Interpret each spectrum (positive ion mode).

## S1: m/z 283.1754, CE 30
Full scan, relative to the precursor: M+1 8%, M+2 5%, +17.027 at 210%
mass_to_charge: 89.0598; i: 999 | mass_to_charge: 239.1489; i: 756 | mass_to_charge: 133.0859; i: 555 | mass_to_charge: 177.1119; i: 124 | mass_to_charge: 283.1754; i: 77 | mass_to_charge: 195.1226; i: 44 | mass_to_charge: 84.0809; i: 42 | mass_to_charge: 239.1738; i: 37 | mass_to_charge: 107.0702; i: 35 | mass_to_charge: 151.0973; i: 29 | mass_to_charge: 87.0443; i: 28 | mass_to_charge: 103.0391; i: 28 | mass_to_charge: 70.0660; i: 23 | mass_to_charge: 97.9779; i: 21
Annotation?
Formula C12H26O7, ion [M+H]+. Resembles Hexaethylene glycol (OCCOCCOCCOCCOCCOCCO) but not peak for peak; possibly an isomer. Eluted at 4.3 min.
Peak assignments: 87.0443 = C4H7O2+ loss of C8H20O5; 89.0598 = C4H9O2+ loss of C8H18O5; 133.0859 = C6H13O3+ loss of C6H14O4; 151.0973 = C6H15O4+ loss of C6H12O3; 177.1119 = C8H17O4+ loss of C4H10O3; 195.1226 = C8H19O5+ loss of C4H8O2; 239.1489 = C10H23O6+ loss of C2H4O; 283.1754 = C12H27O7+ (precursor)

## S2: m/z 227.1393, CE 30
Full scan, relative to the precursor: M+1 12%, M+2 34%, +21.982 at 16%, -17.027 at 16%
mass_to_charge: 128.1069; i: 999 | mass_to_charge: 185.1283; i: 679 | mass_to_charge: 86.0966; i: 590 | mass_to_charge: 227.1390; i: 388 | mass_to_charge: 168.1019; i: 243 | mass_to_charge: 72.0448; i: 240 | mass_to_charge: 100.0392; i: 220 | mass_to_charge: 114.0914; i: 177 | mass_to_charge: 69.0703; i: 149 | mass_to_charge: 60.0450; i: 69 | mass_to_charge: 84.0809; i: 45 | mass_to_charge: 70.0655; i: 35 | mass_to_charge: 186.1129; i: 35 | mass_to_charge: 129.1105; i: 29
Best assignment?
Ion formula C11H19N2O3+; adduct and structure open. (p = 0.99). Eluted at 4.4 min.
Peak assignments: 60.0450 = C2H6NO+ loss of C9H13NO2; 69.0703 = C5H9+ loss of C6H10N2O3; 72.0448 = C3H6NO+ loss of C8H13NO2; 84.0809 = C5H10N+ loss of C6H9NO3; 86.0966 = C5H12N+ loss of C6H7NO3; 100.0392 = C4H6NO2+ loss of C7H13NO; 114.0914 = C6H12NO+ loss of C5H7NO2; 128.1069 = C7H14NO+ loss of C4H5NO2; 168.1019 = C9H14NO2+ loss of C2H5NO; 185.1283 = C9H17N2O2+ loss of C2H2O; 227.1390 = C11H19N2O3+ (precursor)
Candidates, with the chance of each: CC(=O)NCCCCCNC(=O)CCC(=O)O as [M+H-H2O]+ (in silico) 11%; CC(=O)NCCCCCN1C(=O)CCC1=O as [M+H]+ (in silico) 4%; something else 85%

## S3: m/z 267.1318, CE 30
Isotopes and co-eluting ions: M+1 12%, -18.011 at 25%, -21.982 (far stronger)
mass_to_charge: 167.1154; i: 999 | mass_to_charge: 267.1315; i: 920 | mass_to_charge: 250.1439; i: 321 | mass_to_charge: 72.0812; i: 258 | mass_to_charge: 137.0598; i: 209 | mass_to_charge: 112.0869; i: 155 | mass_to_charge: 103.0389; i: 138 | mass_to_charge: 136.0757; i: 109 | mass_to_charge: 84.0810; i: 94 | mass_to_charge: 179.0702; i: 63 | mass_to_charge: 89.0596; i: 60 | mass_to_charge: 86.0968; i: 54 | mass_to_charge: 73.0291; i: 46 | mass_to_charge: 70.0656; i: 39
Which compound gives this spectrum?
Likely formula C11H20N2O4 ([M+Na]+, ion C11H20N2NaO4+). This ion alone may not settle the call. (p = 0.93). Eluted at 4.4 min.
Peak assignments: 72.0812 = C4H10N+ loss of C7H10NNaO4; 73.0291 = C3H5O2+ loss of C8H15N2NaO2; 84.0810 = C5H10N+ loss of C6H10NNaO4; 86.0968 = C5H12N+ loss of C6H8NNaO4; 89.0596 = C4H9O2+ loss of C7H11N2NaO2; 103.0389 = C4H7O3+ loss of C7H13N2NaO; 136.0757 = C8H10NO+ loss of C3H10NNaO3; 137.0598 = C8H9O2+ loss of C3H11N2NaO2; 167.1154 = C7H16N2NaO+ loss of C4H4O3; 179.0702 = C10H11O3+ loss of CH9N2NaO; 267.1315 = C11H20N2NaO4+ (precursor)

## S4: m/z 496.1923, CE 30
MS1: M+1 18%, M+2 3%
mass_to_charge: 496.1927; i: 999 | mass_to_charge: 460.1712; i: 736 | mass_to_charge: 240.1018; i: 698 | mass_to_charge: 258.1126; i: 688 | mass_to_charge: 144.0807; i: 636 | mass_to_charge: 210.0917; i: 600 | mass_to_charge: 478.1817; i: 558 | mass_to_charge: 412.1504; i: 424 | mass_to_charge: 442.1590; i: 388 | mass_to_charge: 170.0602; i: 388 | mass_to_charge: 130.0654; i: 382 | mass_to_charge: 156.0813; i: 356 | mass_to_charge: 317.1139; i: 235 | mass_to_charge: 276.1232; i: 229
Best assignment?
Likely formula C22H29N3O10 ([M+H]+, ion C22H30N3O10+). Class: Carboxylic acids and derivatives. (p = 0.94). Eluted at 4.4 min.
Peak assignments: 130.0654 = C9H8N+; 144.0807 = C10H10N+; 156.0813 = C11H10N+; 170.0602 = C11H8NO+; 210.0917 = C14H12NO+; 240.1018 = C15H14NO2+; 258.1126 = C15H16NO3+; 276.1232 = C15H18NO4+; 317.1139 = C16H17N2O5+ loss of C6H13NO5; 412.1504 = C21H22N3O6+ loss of CH8O4; 460.1712 = C22H26N3O8+ loss of 2 H2O; 478.1817 = C22H28N3O9+ loss of H2O; 496.1927 = C22H30N3O10+ (precursor)

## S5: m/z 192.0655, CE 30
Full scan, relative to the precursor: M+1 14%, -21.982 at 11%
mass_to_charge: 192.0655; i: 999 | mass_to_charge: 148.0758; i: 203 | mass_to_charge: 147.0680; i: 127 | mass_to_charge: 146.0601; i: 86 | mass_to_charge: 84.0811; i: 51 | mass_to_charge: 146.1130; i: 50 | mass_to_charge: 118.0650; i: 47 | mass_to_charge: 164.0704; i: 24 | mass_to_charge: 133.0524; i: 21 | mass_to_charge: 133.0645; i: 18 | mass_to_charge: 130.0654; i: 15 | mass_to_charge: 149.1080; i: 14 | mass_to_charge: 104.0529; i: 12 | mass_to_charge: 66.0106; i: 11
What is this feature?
Ion formula C10H10NO3+; adduct and structure open. (p = 1.00). Eluted at 4.4 min.
Peak assignments: 118.0650 = C8H8N+ loss of C2H2O3; 130.0654 = C9H8N+ loss of CH2O3; 133.0524 = C8H7NO+•; 133.0645 = C9H9O+ loss of CHNO2; 146.0601 = C9H8NO+ loss of CH2O2; 147.0680 = C9H9NO+•; 148.0758 = C9H10NO+ loss of CO2; 164.0704 = C9H10NO2+ loss of CO; 192.0655 = C10H10NO3+ (precursor)

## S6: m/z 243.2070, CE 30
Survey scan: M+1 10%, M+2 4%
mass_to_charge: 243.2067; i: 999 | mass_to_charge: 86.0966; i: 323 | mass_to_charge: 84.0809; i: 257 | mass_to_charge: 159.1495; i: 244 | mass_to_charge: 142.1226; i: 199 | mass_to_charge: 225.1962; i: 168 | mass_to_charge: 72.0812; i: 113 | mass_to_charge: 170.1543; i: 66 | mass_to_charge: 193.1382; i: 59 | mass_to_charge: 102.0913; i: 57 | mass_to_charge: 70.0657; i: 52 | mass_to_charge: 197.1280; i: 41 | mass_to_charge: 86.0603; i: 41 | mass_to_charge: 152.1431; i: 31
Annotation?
Likely formula C13H26N2O2 ([M+H]+, ion C13H27N2O2+). (p = 0.81). Eluted at 4.4 min.
Peak assignments: 70.0657 = C4H8N+ loss of C9H19NO2; 72.0812 = C4H10N+ loss of C9H17NO2; 84.0809 = C5H10N+ loss of C8H17NO2; 86.0603 = C4H8NO+ loss of C9H19NO; 86.0966 = C5H12N+ loss of C8H15NO2; 102.0913 = C5H12NO+ loss of C8H15NO; 142.1226 = C8H16NO+ loss of C5H11NO; 152.1431 = C10H18N+ loss of C3H9NO2; 159.1495 = C8H19N2O+ loss of C5H8O; 170.1543 = C10H20NO+ loss of C3H7NO; 225.1962 = C13H25N2O+ loss of H2O; 243.2067 = C13H27N2O2+ (precursor)

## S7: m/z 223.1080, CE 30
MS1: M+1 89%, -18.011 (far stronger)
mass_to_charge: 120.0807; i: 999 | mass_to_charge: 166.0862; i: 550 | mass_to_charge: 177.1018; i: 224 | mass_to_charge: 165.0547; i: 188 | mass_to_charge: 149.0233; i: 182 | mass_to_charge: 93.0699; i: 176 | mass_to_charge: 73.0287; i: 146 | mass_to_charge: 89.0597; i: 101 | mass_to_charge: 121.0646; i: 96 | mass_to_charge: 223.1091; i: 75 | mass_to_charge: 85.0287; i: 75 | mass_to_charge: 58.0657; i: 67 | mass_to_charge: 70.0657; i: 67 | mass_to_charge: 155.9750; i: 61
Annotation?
Tentative: Glycyl-L-phenylalanine (C11H14N2O3, [M+H]+), NCC(=O)NC(Cc1ccccc1)C(=O)O, or a close isomer. Eluted at 4.4 min.
Peak assignments: 58.0657 = C3H8N+ loss of C8H7NO3; 70.0657 = C4H8N+ loss of C7H7NO3; 93.0699 = C7H9+ loss of C4H6N2O3; 120.0807 = C8H10N+ loss of C3H5NO3; 121.0646 = C8H9O+ loss of C3H6N2O2; 165.0547 = C9H9O3+ loss of C2H6N2; 166.0862 = C9H12NO2+ loss of C2H3NO; 177.1018 = C10H13N2O+ loss of CH2O2; 223.1091 = C11H15N2O3+ (precursor)

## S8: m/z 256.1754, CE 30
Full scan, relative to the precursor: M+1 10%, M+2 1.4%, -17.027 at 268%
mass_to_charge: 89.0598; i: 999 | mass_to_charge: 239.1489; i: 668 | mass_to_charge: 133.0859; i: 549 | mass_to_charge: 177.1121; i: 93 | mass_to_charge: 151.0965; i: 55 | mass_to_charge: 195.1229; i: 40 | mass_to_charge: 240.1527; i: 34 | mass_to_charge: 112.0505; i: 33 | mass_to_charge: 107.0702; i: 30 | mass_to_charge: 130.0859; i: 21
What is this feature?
C10H22O6, seen as [M+NH4]+; assigned to pentaethylene glycol, OCCOCCOCCOCCOCCO. (p = 0.91). Eluted at 4.4 min.
Peak assignments: 89.0598 = C4H9O2+ loss of C6H17NO4; 133.0859 = C6H13O3+ loss of C4H13NO3; 151.0965 = C6H15O4+ loss of C4H11NO2; 177.1121 = C8H17O4+ loss of C2H9NO2; 195.1229 = C8H19O5+ loss of C2H7NO; 239.1489 = C10H23O6+ loss of NH3
Candidates for C10H22O6 [M+NH4]+, with the chance of each: pentaethylene glycol, OCCOCCOCCOCCOCCO 91%; something else 9%

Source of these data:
MS platform: Thermo Scientific Q Exactive Plus
